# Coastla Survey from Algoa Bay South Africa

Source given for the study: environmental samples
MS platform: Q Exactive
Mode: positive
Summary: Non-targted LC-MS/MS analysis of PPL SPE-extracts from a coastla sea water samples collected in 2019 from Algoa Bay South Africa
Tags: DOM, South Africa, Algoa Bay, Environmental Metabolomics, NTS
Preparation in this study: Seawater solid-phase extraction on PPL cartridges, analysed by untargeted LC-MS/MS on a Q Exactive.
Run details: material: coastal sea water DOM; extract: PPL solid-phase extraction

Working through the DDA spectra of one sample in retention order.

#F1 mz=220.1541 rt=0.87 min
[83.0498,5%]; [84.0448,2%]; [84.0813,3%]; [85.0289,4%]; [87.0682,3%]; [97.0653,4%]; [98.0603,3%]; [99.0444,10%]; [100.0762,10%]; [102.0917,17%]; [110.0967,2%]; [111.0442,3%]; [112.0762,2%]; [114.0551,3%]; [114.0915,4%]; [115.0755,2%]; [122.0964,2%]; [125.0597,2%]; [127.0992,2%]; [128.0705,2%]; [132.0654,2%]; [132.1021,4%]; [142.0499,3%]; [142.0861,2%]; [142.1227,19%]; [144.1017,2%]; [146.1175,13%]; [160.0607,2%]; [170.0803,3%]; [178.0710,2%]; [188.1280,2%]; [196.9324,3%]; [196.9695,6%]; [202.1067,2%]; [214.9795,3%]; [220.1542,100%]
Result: Best ion formula, uncertain: C10H22NO4+. (p = 0.85).
Assigned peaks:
  m/z 83.0498 C5H7O+
  m/z 84.0448 C4H6NO+
  m/z 84.0813 C5H10N+
  m/z 85.0289 C4H5O2+
  m/z 97.0653 C6H9O+
  m/z 98.0603 C5H8NO+
  m/z 99.0444 C5H7O2+
  m/z 100.0762 C5H10NO+
  m/z 102.0917 C5H12NO+
  m/z 110.0967 C7H12N+
  m/z 111.0442 C6H7O2+
  m/z 112.0762 C6H10NO+
  m/z 114.0551 C5H8NO2+
  m/z 114.0915 C6H12NO+
  m/z 115.0755 C6H11O2+
  m/z 122.0964 C8H12N+ (C2H10O4 lost)
  m/z 125.0597 C7H9O2+ (C3H13NO2 lost)
  m/z 132.0654 C5H10NO3+ (C5H12O lost)
  m/z 132.1021 C6H14NO2+ (C4H8O2 lost)
  m/z 142.0861 C7H12NO2+ (C3H10O2 lost)
  m/z 142.1227 C8H16NO+ (C2H6O3 lost)
  m/z 144.1017 C7H14NO2+ (C3H8O2 lost)
  m/z 146.1175 C7H16NO2+ (C3H6O2 lost)
  m/z 188.1280 C9H18NO3+ (CH4O lost)
  m/z 220.1542 C10H22NO4+ (precursor)

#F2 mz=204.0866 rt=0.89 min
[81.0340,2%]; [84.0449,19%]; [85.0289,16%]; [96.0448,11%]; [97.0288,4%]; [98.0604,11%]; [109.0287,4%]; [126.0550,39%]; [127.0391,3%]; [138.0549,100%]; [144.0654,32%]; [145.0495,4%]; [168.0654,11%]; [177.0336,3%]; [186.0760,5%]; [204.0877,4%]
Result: Composition C8H14NO5+; not identified further. (p = 1.00).
Assigned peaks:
  m/z 84.0449 C4H6NO+
  m/z 85.0289 C4H5O2+
  m/z 96.0448 C5H6NO+
  m/z 97.0288 C5H5O2+
  m/z 98.0604 C5H8NO+
  m/z 109.0287 C6H5O2+ (C2H9NO3 lost)
  m/z 126.0550 C6H8NO2+ (C2H6O3 lost)
  m/z 138.0549 C7H8NO2+ (CH6O3 lost)
  m/z 144.0654 C6H10NO3+ (C2H4O2 lost)
  m/z 168.0654 C8H10NO3+ (2 H2O lost)
  m/z 186.0760 C8H12NO4+ (H2O lost)
  m/z 204.0877 C8H14NO5+ (precursor)

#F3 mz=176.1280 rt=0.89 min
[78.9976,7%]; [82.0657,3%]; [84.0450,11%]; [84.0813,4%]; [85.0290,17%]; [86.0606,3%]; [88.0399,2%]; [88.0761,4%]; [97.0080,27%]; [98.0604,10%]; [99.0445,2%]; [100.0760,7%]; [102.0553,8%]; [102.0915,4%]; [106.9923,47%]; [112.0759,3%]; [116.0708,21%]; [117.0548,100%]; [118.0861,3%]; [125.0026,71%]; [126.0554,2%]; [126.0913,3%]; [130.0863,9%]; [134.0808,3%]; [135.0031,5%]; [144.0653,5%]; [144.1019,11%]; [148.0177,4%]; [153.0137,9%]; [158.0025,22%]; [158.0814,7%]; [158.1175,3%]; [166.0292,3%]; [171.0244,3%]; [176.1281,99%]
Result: Composition C8H18NO3+; not identified further. (p = 0.94).
Assigned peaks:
  m/z 84.0450 C4H6NO+ (C4H12O2 lost)
  m/z 85.0290 C4H5O2+ (C4H13NO lost)
  m/z 88.0761 C4H10NO+ (C4H8O2 lost)
  m/z 98.0604 C5H8NO+ (C3H10O2 lost)
  m/z 100.0760 C5H10NO+ (C3H8O2 lost)
  m/z 102.0553 C4H8NO2+ (C4H10O lost)
  m/z 102.0915 C5H12NO+ (C3H6O2 lost)
  m/z 116.0708 C5H10NO2+ (C3H8O lost)
  m/z 117.0548 C5H9O3+ (C3H9N lost)
  m/z 130.0863 C6H12NO2+ (C2H6O lost)
  m/z 144.1019 C7H14NO2+ (CH4O lost)
  m/z 176.1281 C8H18NO3+ (precursor)
Chance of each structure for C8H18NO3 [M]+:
  0.30 [(2R)-2-hydroxy-4-methoxy-4-oxobutyl]-trimethylazanium, COC(=O)CC(O)C[N+](C)(C)C
  0.70 not listed

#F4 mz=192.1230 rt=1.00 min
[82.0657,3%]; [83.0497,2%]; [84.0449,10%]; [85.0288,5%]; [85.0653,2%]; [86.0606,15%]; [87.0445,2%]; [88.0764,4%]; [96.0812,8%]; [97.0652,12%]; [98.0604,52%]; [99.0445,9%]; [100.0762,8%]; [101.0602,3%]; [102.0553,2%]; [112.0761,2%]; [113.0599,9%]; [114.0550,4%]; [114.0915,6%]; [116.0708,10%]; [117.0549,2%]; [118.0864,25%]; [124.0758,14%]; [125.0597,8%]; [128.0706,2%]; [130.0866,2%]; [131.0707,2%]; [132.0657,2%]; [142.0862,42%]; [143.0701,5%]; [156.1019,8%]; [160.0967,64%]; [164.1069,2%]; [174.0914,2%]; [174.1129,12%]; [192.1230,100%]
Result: Composition C8H18NO4+; not identified further. (p = 1.00).
Assigned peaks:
  m/z 82.0657 C5H8N+
  m/z 84.0449 C4H6NO+
  m/z 85.0288 C4H5O2+
  m/z 86.0606 C4H8NO+
  m/z 88.0764 C4H10NO+
  m/z 96.0812 C6H10N+ (C2H8O4 lost)
  m/z 97.0652 C6H9O+ (C2H9NO3 lost)
  m/z 98.0604 C5H8NO+ (C3H10O3 lost)
  m/z 99.0445 C5H7O2+ (C3H11NO2 lost)
  m/z 100.0762 C5H10NO+ (C3H8O3 lost)
  m/z 101.0602 C5H9O2+ (C3H9NO2 lost)
  m/z 113.0599 C6H9O2+ (C2H9NO2 lost)
  m/z 114.0550 C5H8NO2+ (C3H10O2 lost)
  m/z 114.0915 C6H12NO+ (C2H6O3 lost)
  m/z 116.0708 C5H10NO2+ (C3H8O2 lost)
  m/z 118.0864 C5H12NO2+ (C3H6O2 lost)
  m/z 124.0758 C7H10NO+ (CH8O3 lost)
  m/z 125.0597 C7H9O2+ (CH9NO2 lost)
  m/z 142.0862 C7H12NO2+ (CH6O2 lost)
  m/z 143.0701 C7H11O3+ (CH7NO lost)
  m/z 156.1019 C8H14NO2+ (2 H2O lost)
  m/z 160.0967 C7H14NO3+ (CH4O lost)
  m/z 174.1129 C8H16NO3+ (H2O lost)
  m/z 192.1230 C8H18NO4+ (precursor)

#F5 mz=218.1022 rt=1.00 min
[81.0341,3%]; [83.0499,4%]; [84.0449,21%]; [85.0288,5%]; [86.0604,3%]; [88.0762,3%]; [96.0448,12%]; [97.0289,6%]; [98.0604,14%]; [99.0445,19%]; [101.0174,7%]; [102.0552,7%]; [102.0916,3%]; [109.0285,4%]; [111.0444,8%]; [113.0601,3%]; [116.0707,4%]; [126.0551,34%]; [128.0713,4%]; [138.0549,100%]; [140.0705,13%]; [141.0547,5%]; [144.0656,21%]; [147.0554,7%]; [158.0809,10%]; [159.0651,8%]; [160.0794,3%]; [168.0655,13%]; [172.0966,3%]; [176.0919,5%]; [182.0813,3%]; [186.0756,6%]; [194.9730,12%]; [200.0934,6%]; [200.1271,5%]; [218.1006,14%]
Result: Composition C9H16NO5+; not identified further. (p = 1.00).
Assigned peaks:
  m/z 83.0499 C5H7O+
  m/z 84.0449 C4H6NO+
  m/z 85.0288 C4H5O2+
  m/z 96.0448 C5H6NO+
  m/z 97.0289 C5H5O2+
  m/z 98.0604 C5H8NO+
  m/z 99.0445 C5H7O2+
  m/z 102.0552 C4H8NO2+
  m/z 111.0444 C6H7O2+
  m/z 116.0707 C5H10NO2+
  m/z 126.0551 C6H8NO2+ (C3H8O3 lost)
  m/z 128.0713 C6H10NO2+ (C3H6O3 lost)
  m/z 138.0549 C7H8NO2+ (C2H8O3 lost)
  m/z 140.0705 C7H10NO2+ (C2H6O3 lost)
  m/z 141.0547 C7H9O3+ (C2H7NO2 lost)
  m/z 144.0656 C6H10NO3+ (C3H6O2 lost)
  m/z 158.0809 C7H12NO3+ (C2H4O2 lost)
  m/z 159.0651 C7H11O4+ (C2H5NO lost)
  m/z 168.0655 C8H10NO3+ (CH6O2 lost)
  m/z 176.0919 C7H14NO4+ (C2H2O lost)
  m/z 186.0756 C8H12NO4+ (CH4O lost)
  m/z 218.1006 C9H16NO5+ (precursor)

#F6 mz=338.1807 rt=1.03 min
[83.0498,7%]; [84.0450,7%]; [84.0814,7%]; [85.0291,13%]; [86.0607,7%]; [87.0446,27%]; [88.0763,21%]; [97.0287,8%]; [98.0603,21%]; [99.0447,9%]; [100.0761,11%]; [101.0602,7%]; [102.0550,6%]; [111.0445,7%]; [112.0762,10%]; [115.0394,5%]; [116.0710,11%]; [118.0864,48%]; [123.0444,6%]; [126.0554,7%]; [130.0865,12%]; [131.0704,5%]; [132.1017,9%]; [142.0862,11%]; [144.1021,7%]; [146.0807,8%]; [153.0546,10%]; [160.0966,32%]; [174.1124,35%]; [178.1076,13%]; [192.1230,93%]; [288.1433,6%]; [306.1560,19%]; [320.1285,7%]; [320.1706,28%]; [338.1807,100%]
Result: Composition C14H28NO8+; not identified further. (p = 0.96).
Assigned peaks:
  m/z 83.0498 C5H7O+
  m/z 84.0450 C4H6NO+
  m/z 84.0814 C5H10N+
  m/z 85.0291 C4H5O2+
  m/z 86.0607 C4H8NO+
  m/z 87.0446 C4H7O2+
  m/z 88.0763 C4H10NO+
  m/z 97.0287 C5H5O2+
  m/z 98.0603 C5H8NO+
  m/z 99.0447 C5H7O2+
  m/z 100.0761 C5H10NO+
  m/z 101.0602 C5H9O2+
  m/z 102.0550 C4H8NO2+
  m/z 111.0445 C6H7O2+
  m/z 112.0762 C6H10NO+
  m/z 115.0394 C5H7O3+
  m/z 116.0710 C5H10NO2+
  m/z 118.0864 C5H12NO2+
  m/z 123.0444 C7H7O2+
  m/z 126.0554 C6H8NO2+
  m/z 130.0865 C6H12NO2+
  m/z 131.0704 C6H11O3+
  m/z 132.1017 C6H14NO2+
  m/z 142.0862 C7H12NO2+
  m/z 144.1021 C7H14NO2+
  m/z 146.0807 C6H12NO3+
  m/z 153.0546 C8H9O3+
  m/z 160.0966 C7H14NO3+
  m/z 174.1124 C8H16NO3+
  m/z 178.1076 C7H16NO4+
  m/z 192.1230 C8H18NO4+
  m/z 306.1560 C13H24NO7+ (CH4O lost)
  m/z 320.1706 C14H26NO7+ (H2O lost)
  m/z 338.1807 C14H28NO8+ (precursor)

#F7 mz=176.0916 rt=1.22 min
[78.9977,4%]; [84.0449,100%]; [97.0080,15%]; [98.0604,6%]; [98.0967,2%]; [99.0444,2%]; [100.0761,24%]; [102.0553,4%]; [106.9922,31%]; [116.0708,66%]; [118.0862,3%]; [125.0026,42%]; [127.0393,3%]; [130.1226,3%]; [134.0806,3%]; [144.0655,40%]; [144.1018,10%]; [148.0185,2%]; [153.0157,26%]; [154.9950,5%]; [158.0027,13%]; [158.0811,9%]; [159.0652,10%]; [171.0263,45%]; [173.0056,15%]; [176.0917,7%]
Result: Likely formula C7H13NO4 ([M+H]+, ion C7H14NO4+). Likely class: Carboxylic acids and derivatives. (p = 0.92).
Assigned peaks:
  m/z 84.0449 C4H6NO+ (C3H8O3 lost)
  m/z 98.0604 C5H8NO+ (C2H6O3 lost)
  m/z 100.0761 C5H10NO+ (C2H4O3 lost)
  m/z 116.0708 C5H10NO2+ (C2H4O2 lost)
  m/z 144.0655 C6H10NO3+ (CH4O lost)
  m/z 158.0811 C7H12NO3+ (H2O lost)
  m/z 159.0652 C7H11O4+ (NH3 lost)
  m/z 176.0917 C7H14NO4+ (precursor)
Chance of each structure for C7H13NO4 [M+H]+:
  0.43 dimethyl 2-aminopentanedioate, COC(=O)CCC(N)C(=O)OC
  0.04 Poly(gamma-ethyl L-glutamate), CCOC(=O)CCC(N)C(=O)O
  0.53 not listed

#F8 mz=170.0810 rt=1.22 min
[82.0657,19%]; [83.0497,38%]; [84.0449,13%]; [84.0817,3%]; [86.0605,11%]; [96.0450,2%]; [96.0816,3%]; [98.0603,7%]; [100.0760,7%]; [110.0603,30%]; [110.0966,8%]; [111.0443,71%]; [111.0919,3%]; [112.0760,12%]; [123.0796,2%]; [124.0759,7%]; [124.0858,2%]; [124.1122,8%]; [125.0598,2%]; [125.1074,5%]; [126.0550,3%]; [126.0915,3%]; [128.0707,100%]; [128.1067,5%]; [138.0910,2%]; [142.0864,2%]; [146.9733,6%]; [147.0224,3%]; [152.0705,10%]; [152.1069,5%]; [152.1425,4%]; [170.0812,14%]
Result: Composition C8H12NO3+; not identified further. Possibly formed in the source. (p = 1.00).
Assigned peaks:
  m/z 82.0657 C5H8N+ (C3H4O3 lost)
  m/z 83.0497 C5H7O+ (C3H5NO2 lost)
  m/z 84.0449 C4H6NO+ (C4H6O2 lost)
  m/z 86.0605 C4H8NO+ (C4H4O2 lost)
  m/z 98.0603 C5H8NO+ (C3H4O2 lost)
  m/z 100.0760 C5H10NO+ (C3H2O2 lost)
  m/z 110.0603 C6H8NO+ (C2H4O2 lost)
  m/z 111.0443 C6H7O2+ (C2H5NO lost)
  m/z 112.0760 C6H10NO+ (C2H2O2 lost)
  m/z 124.0759 C7H10NO+ (CH2O2 lost)
  m/z 128.0707 C6H10NO2+ (C2H2O lost)
  m/z 152.0705 C8H10NO2+ (H2O lost)
  m/z 170.0812 C8H12NO3+ (precursor)
